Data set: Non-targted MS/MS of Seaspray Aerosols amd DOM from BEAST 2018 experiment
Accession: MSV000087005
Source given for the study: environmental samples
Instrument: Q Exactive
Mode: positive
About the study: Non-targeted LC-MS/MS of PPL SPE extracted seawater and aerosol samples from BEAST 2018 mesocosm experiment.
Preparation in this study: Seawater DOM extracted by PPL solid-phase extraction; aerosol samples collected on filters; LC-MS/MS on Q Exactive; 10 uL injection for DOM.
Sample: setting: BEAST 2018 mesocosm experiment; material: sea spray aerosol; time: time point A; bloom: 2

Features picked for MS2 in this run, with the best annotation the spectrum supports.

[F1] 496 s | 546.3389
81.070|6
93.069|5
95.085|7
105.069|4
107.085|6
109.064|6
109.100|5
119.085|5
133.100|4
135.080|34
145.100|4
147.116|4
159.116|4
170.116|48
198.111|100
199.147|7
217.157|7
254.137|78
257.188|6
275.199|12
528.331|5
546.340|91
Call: Precursor ion composition C31H48NO7+; no structure assigned.
Fragment ions: 546.340: precursor | 275.199: C18H27O2+ | 257.188: C18H25O+ | 254.137: C13H20NO4+ | 217.157: C15H21O+ | 199.147: C15H19+ | 198.111: C10H16NO3+ | 170.116: C9H16NO2+ | 147.116: C11H15+ | 135.080: C9H11O+ | 133.100: C10H13+ | 119.085: C9H11+ | 109.100: C8H13+ | 109.064: C7H9O+ | 107.085: C8H11+ | 105.069: C8H9+ | 95.085: C7H11+ | 93.069: C7H9+ | 81.070: C6H9+

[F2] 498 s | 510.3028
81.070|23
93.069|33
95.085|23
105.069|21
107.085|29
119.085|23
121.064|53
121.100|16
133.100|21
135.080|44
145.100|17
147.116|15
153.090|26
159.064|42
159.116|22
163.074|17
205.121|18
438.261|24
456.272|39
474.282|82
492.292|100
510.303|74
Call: Composition C27H44NO8+; not identified further.
Fragment ions: 510.303: precursor | 492.292: C27H42NO7+ | 474.282: C27H40NO6+ | 456.272: C27H38NO5+ | 438.261: C27H36NO4+ | 205.121: C13H17O2+ | 163.074: C10H11O2+ | 159.116: C12H15+ | 159.064: C7H11O4+ | 153.090: C9H13O2+ | 147.116: C11H15+ | 145.100: C11H13+ | 135.080: C9H11O+ | 133.100: C10H13+ | 121.100: C9H13+ | 121.064: C8H9O+ | 119.085: C9H11+ | 107.085: C8H11+ | 105.069: C8H9+ | 95.085: C7H11+ | 93.069: C7H9+ | 81.070: C6H9+

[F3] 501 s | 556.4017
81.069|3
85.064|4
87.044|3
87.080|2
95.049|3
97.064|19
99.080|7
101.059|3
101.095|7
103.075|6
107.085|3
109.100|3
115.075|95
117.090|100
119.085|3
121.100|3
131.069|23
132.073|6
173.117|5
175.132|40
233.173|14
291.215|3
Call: Likely formula C27H54O10 ([M+NH4]+, ion C27H58NO10+).
Fragment ions: 233.173: C12H25O4+ | 175.132: C9H19O3+ | 173.117: C9H17O3+ | 131.069: C6H11O3+ | 117.090: C6H13O2+ | 115.075: C6H11O2+ | 103.075: C5H11O2+ | 101.095: C6H13O+ | 99.080: C6H11O+ | 97.064: C6H9O+

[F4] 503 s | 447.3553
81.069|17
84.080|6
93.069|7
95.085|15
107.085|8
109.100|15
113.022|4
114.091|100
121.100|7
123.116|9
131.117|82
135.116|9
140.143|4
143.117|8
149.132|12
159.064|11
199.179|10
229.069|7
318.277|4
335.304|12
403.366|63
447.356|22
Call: Likely formula C27H46N2O3 ([M+H]+, ion C27H47N2O3+). Class: Prenol lipids.
Fragment ions: 447.356: precursor | 403.366: C26H47N2O+ | 335.304: C21H39N2O+ | 318.277: C21H36NO+ | 199.179: C11H23N2O+ | 149.132: C11H17+ | 143.117: C7H15N2O+ | 135.116: C10H15+ | 131.117: C6H15N2O+ | 123.116: C9H15+ | 121.100: C9H13+ | 114.091: C6H12NO+ | 113.022: C5H5O3+ | 109.100: C8H13+ | 107.085: C8H11+ | 95.085: C7H11+ | 93.069: C7H9+ | 84.080: C5H10N+ | 81.069: C6H9+

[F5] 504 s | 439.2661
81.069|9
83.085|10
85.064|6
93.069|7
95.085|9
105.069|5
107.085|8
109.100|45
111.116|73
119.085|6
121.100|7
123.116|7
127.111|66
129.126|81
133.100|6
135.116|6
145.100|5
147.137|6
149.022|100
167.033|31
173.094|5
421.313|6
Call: Likely formula C24H38O7 ([M+H]+, ion C24H39O7+).
Fragment ions: 173.094: C12H13O+ | 167.033: C8H7O4+ | 149.022: C8H5O3+ | 147.137: C8H19O2+ | 145.100: C11H13+ | 135.116: C10H15+ | 133.100: C10H13+ | 129.126: C8H17O+ | 127.111: C8H15O+ | 123.116: C9H15+ | 121.100: C9H13+ | 119.085: C9H11+ | 111.116: C8H15+ | 109.100: C8H13+ | 107.085: C8H11+ | 105.069: C8H9+ | 95.085: C7H11+ | 93.069: C7H9+ | 85.064: C5H9O+ | 83.085: C6H11+ | 81.069: C6H9+

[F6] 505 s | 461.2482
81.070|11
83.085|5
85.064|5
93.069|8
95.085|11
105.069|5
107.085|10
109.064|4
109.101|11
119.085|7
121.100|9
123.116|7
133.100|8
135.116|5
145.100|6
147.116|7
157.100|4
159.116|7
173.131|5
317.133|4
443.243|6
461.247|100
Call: Likely formula C24H38O7 ([M+Na]+, ion C24H38NaO7+).
Fragment ions: 461.247: precursor | 173.131: C13H17+ | 159.116: C12H15+ | 157.100: C12H13+ | 147.116: C11H15+ | 145.100: C11H13+ | 135.116: C10H15+ | 133.100: C10H13+ | 123.116: C9H15+ | 121.100: C9H13+ | 119.085: C9H11+ | 109.101: C8H13+ | 109.064: C7H9O+ | 107.085: C8H11+ | 105.069: C8H9+ | 95.085: C7H11+ | 93.069: C7H9+ | 85.064: C5H9O+ | 83.085: C6H11+ | 81.070: C6H9+

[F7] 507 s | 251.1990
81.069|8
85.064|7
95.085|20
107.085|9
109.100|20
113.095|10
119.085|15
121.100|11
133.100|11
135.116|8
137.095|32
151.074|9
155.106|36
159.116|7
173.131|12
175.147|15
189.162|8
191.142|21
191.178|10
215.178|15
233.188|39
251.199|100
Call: Composition C16H27O2+; not identified further.
Fragment ions: 251.199: precursor | 233.188: C16H25O+ | 215.178: C16H23+ | 191.178: C14H23+ | 191.142: C13H19O+ | 189.162: C14H21+ | 175.147: C13H19+ | 173.131: C13H17+ | 155.106: C9H15O2+ | 151.074: C9H11O2+ | 137.095: C9H13O+ | 135.116: C10H15+ | 133.100: C10H13+ | 121.100: C9H13+ | 119.085: C9H11+ | 113.095: C7H13O+ | 109.100: C8H13+ | 107.085: C8H11+ | 95.085: C7H11+ | 85.064: C5H9O+ | 81.069: C6H9+

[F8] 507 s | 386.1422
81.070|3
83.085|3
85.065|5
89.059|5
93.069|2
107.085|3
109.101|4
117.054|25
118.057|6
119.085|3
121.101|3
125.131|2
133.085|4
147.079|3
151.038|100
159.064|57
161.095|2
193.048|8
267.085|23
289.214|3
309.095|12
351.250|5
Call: Likely formula C17H20O9 ([M+NH4]+, ion C17H24NO9+).
Fragment ions: 309.095: C15H17O7+ | 267.085: C13H15O6+ | 193.048: C10H9O4+ | 159.064: C7H11O4+ | 151.038: C8H7O3+ | 133.085: C6H13O3+ | 117.054: C5H9O3+ | 89.059: C4H9O2+ | 85.065: C5H9O+

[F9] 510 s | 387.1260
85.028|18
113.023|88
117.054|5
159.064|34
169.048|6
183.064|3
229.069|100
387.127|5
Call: Ion formula probably C17H23O10+.
Fragment ions: 387.127: precursor | 229.069: C10H13O6+ | 169.048: C8H9O4+ | 159.064: C7H11O4+ | 117.054: C5H9O3+ | 113.023: C5H5O3+ | 85.028: C4H5O2+

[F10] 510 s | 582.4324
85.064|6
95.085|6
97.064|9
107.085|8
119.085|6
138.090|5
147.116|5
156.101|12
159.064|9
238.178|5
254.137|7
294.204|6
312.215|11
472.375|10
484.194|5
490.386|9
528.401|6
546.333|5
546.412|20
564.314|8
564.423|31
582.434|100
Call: Composition C33H60NO7+; not identified further.
Fragment ions: 582.434: precursor | 564.423: C33H58NO6+ | 546.412: C33H56NO5+ | 528.401: C33H54NO4+ | 490.386: C30H52NO4+ | 472.375: C30H50NO3+ | 312.215: C17H30NO4+ | 294.204: C17H28NO3+ | 254.137: C13H20NO4+ | 238.178: C14H24NO2+ | 159.064: C7H11O4+ | 156.101: C8H14NO2+ | 147.116: C11H15+ | 138.090: C8H12NO+ | 119.085: C9H11+ | 107.085: C8H11+ | 97.064: C6H9O+ | 95.085: C7H11+ | 85.064: C5H9O+

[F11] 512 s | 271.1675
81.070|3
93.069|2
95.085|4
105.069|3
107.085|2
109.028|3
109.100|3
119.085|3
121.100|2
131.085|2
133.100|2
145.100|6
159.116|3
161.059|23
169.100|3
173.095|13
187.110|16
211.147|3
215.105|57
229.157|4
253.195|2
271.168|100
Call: Composition C18H23O2+; not identified further.
Fragment ions: 271.168: precursor | 229.157: C16H21O+ | 215.105: C14H15O2+ | 211.147: C16H19+ | 187.110: C13H15O+ | 173.095: C12H13O+ | 169.100: C13H13+ | 161.059: C10H9O2+ | 159.116: C12H15+ | 145.100: C11H13+ | 119.085: C9H11+ | 109.100: C8H13+ | 109.028: C6H5O2+ | 105.069: C8H9+ | 95.085: C7H11+ | 81.070: C6H9+

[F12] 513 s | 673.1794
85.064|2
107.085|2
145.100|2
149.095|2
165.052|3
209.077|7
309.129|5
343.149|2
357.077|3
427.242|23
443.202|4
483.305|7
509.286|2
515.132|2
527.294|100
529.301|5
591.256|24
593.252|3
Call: No annotation.

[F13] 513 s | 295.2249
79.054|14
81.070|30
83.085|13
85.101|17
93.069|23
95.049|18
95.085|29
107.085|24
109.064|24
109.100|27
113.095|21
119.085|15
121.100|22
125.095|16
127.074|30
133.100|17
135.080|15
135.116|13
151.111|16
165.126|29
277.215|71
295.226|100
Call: Composition C18H31O3+; not identified further.
Fragment ions: 295.226: precursor | 277.215: C18H29O2+ | 165.126: C11H17O+ | 151.111: C10H15O+ | 135.116: C10H15+ | 135.080: C9H11O+ | 133.100: C10H13+ | 127.074: C7H11O2+ | 125.095: C8H13O+ | 121.100: C9H13+ | 119.085: C9H11+ | 113.095: C7H13O+ | 109.100: C8H13+ | 109.064: C7H9O+ | 107.085: C8H11+ | 95.085: C7H11+ | 95.049: C6H7O+ | 93.069: C7H9+ | 85.101: C6H13+ | 83.085: C6H11+ | 81.070: C6H9+ | 79.054: C6H7+

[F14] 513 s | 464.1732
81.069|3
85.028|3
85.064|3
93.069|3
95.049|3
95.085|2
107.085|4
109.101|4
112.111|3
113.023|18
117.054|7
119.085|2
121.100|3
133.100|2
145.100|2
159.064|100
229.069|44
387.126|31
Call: Likely formula C19H26O12 ([M+NH4]+, ion C19H30NO12+).
Fragment ions: 387.126: C17H23O10+ | 229.069: C10H13O6+ | 159.064: C7H11O4+ | 117.054: C5H9O3+ | 113.023: C5H5O3+

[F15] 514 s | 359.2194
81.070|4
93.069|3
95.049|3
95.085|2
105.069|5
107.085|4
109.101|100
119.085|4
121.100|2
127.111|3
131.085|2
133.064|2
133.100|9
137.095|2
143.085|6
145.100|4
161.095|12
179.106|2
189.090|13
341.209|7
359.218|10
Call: Composition C22H31O4+; not identified further.
Fragment ions: 359.218: precursor | 341.209: C22H29O3+ | 189.090: C12H13O2+ | 161.095: C11H13O+ | 143.085: C11H11+ | 133.100: C10H13+ | 109.101: C8H13+ | 105.069: C8H9+ | 81.070: C6H9+

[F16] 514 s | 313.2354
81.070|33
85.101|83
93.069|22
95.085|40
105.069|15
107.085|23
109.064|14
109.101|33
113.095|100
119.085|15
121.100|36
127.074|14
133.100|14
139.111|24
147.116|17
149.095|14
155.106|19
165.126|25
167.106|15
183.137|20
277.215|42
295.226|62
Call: Composition C18H33O4+; not identified further.
Fragment ions: 295.226: C18H31O3+ | 277.215: C18H29O2+ | 183.137: C11H19O2+ | 167.106: C10H15O2+ | 165.126: C11H17O+ | 155.106: C9H15O2+ | 149.095: C10H13O+ | 147.116: C11H15+ | 139.111: C9H15O+ | 133.100: C10H13+ | 127.074: C7H11O2+ | 121.100: C9H13+ | 119.085: C9H11+ | 113.095: C7H13O+ | 109.101: C8H13+ | 109.064: C7H9O+ | 107.085: C8H11+ | 105.069: C8H9+ | 95.085: C7H11+ | 93.069: C7H9+ | 85.101: C6H13+ | 81.070: C6H9+

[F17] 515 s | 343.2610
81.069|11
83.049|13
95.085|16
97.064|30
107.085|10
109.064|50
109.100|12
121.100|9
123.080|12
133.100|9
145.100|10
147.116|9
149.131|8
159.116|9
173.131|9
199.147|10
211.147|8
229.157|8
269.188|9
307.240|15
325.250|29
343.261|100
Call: Likely formula C23H34O2 ([M+H]+, ion C23H35O2+). Class: Steroids and steroid derivatives.
Fragment ions: 343.261: precursor | 325.250: C23H33O+ | 307.240: C23H31+ | 269.188: C19H25O+ | 229.157: C16H21O+ | 211.147: C16H19+ | 199.147: C15H19+ | 173.131: C13H17+ | 159.116: C12H15+ | 149.131: C11H17+ | 147.116: C11H15+ | 145.100: C11H13+ | 133.100: C10H13+ | 123.080: C8H11O+ | 121.100: C9H13+ | 109.100: C8H13+ | 109.064: C7H9O+ | 107.085: C8H11+ | 97.064: C6H9O+ | 95.085: C7H11+ | 83.049: C5H7O+ | 81.069: C6H9+

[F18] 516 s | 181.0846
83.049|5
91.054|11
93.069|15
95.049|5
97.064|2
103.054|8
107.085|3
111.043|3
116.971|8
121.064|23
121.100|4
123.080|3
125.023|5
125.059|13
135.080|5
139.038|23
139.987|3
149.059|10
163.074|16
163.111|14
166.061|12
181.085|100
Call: Composition C10H13O3+; not identified further.
Fragment ions: 181.085: precursor | 166.061: C9H10O3+• | 163.074: C10H11O2+ | 149.059: C9H9O2+ | 139.038: C7H7O3+ | 135.080: C9H11O+ | 125.059: C7H9O2+ | 125.023: C6H5O3+ | 123.080: C8H11O+ | 121.064: C8H9O+ | 111.043: C6H7O2+ | 107.085: C8H11+ | 103.054: C8H7+ | 97.064: C6H9O+ | 95.049: C6H7O+ | 93.069: C7H9+ | 91.054: C7H7+ | 83.049: C5H7O+

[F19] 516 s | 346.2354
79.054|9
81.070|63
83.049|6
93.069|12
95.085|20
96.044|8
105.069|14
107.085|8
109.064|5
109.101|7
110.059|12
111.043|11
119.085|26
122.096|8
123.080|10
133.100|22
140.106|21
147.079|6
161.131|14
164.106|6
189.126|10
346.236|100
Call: Composition C21H32NO3+; not identified further.
Fragment ions: 346.236: precursor | 189.126: C13H17O+ | 164.106: C10H14NO+ | 161.131: C12H17+ | 147.079: C10H11O+ | 140.106: C8H14NO+ | 133.100: C10H13+ | 123.080: C8H11O+ | 122.096: C8H12N+ | 119.085: C9H11+ | 111.043: C6H7O2+ | 110.059: C6H8NO+ | 109.101: C8H13+ | 109.064: C7H9O+ | 107.085: C8H11+ | 105.069: C8H9+ | 96.044: C5H6NO+ | 95.085: C7H11+ | 93.069: C7H9+ | 83.049: C5H7O+ | 81.070: C6H9+ | 79.054: C6H7+

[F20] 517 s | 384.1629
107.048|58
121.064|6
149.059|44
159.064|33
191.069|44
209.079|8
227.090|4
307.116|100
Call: Likely formula C18H22O8 ([M+NH4]+, ion C18H26NO8+).
Fragment ions: 307.116: C16H19O6+ | 227.090: C11H15O5+ | 209.079: C11H13O4+ | 191.069: C11H11O3+ | 159.064: C7H11O4+ | 149.059: C9H9O2+ | 121.064: C8H9O+ | 107.048: C7H7O+

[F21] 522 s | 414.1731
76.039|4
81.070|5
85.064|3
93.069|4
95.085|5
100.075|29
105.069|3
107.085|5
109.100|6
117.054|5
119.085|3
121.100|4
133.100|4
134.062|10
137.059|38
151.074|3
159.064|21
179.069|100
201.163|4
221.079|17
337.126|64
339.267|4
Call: Composition C19H28NO9+; not identified further. Class: Glycerolipids.
Fragment ions: 337.126: C17H21O7+ | 221.079: C12H13O4+ | 179.069: C10H11O3+ | 159.064: C7H11O4+ | 137.059: C8H9O2+ | 121.100: C9H13+ | 117.054: C5H9O3+ | 109.100: C8H13+ | 107.085: C8H11+ | 95.085: C7H11+ | 81.070: C6H9+

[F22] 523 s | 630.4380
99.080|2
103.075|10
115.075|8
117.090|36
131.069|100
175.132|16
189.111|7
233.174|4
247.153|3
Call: Likely formula C30H60O12 ([M+NH4]+, ion C30H64NO12+).
Possible structures for C30H60O12 [M+NH4]+ (probability): 0.09 CC(O)COC(C)COC(C)COC(C)COC(C)COC(C)COC(C)COC(C)COC(C)COC(C)C(=O)O (in silico) | 0.06 CC(O)COC(C)COC(C)COC(C)COC(C)COC(C)COC(C)COC(C)COC(C)COCCC(=O)O | 0.85 not listed
Fragment ions: 189.111: C9H17O4+ | 175.132: C9H19O3+ | 131.069: C6H11O3+ | 117.090: C6H13O2+ | 115.075: C6H11O2+ | 103.075: C5H11O2+

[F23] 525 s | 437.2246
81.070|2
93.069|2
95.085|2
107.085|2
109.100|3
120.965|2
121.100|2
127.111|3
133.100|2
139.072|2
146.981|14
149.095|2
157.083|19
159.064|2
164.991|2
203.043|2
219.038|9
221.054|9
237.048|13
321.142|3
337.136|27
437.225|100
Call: Likely formula C18H39O8P ([M+Na]+, ion C18H39NaO8P+). Class: Organic phosphoric acids and derivatives.
Possible structures for C18H39O8P [M+Na]+ (probability): 0.10 bis(2-butoxyethyl) 2-(3-hydroxybutoxy)ethyl phosphate, CCCCOCCOP(=O)(OCCOCCCC)OCCOCCC(C)O | 0.09 bis(2-butoxyethyl) 2-(4-hydroxybutoxy)ethyl phosphate, CCCCOCCOP(=O)(OCCOCCCC)OCCOCCCCO | 0.81 not listed
Fragment ions: 437.225: precursor | 337.136: C12H27NaO7P+ | 321.142: C12H27NaO6P+ | 237.048: C6H15NaO6P+ | 221.054: C6H15NaO5P+ | 219.038: C6H13NaO5P+ | 203.043: C6H13NaO4P+ | 164.991: C2H7NaO5P+ | 159.064: C7H11O4+ | 157.083: C6H14NaO3+ | 149.095: C10H13O+ | 146.981: C2H5NaO4P+ | 139.072: C6H12NaO2+ | 133.100: C10H13+ | 127.111: C8H15O+ | 121.100: C9H13+ | 109.100: C8H13+ | 107.085: C8H11+ | 95.085: C7H11+ | 93.069: C7H9+ | 81.070: C6H9+

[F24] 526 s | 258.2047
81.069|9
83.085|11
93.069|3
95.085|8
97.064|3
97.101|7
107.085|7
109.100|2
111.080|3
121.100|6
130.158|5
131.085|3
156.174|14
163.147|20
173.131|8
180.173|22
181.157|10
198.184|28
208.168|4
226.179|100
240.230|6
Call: Likely formula C14H27NO3 ([M+H]+, ion C14H28NO3+). Class: Fatty Acyls.
Possible structures for C14H27NO3 [M+H]+ (probability): 0.09 COC(=O)CCCCCCCCCCCC(N)=O (in silico) | 0.03 14-amino-14-oxotetradecanoic acid, NC(=O)CCCCCCCCCCCCC(=O)O (in silico) | 0.88 not listed
Fragment ions: 226.179: C13H24NO2+ | 198.184: C12H24NO+ | 181.157: C12H21O+ | 180.173: C12H22N+ | 173.131: C13H17+ | 163.147: C12H19+ | 156.174: C10H22N+ | 130.158: C8H20N+ | 121.100: C9H13+ | 107.085: C8H11+ | 97.101: C7H13+ | 95.085: C7H11+ | 83.085: C6H11+ | 81.069: C6H9+

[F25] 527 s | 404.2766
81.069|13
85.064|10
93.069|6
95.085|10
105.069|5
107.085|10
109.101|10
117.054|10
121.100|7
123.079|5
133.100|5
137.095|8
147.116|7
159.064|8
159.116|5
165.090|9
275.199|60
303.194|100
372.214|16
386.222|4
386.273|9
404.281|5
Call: Ion formula probably C24H38NO4+.
Fragment ions: 404.281: precursor | 303.194: C19H27O3+ | 275.199: C18H27O2+ | 165.090: C10H13O2+ | 159.116: C12H15+ | 159.064: C7H11O4+ | 147.116: C11H15+ | 137.095: C9H13O+ | 133.100: C10H13+ | 123.079: C8H11O+ | 121.100: C9H13+ | 117.054: C5H9O3+ | 109.101: C8H13+ | 107.085: C8H11+ | 105.069: C8H9+ | 95.085: C7H11+ | 93.069: C7H9+ | 85.064: C5H9O+ | 81.069: C6H9+
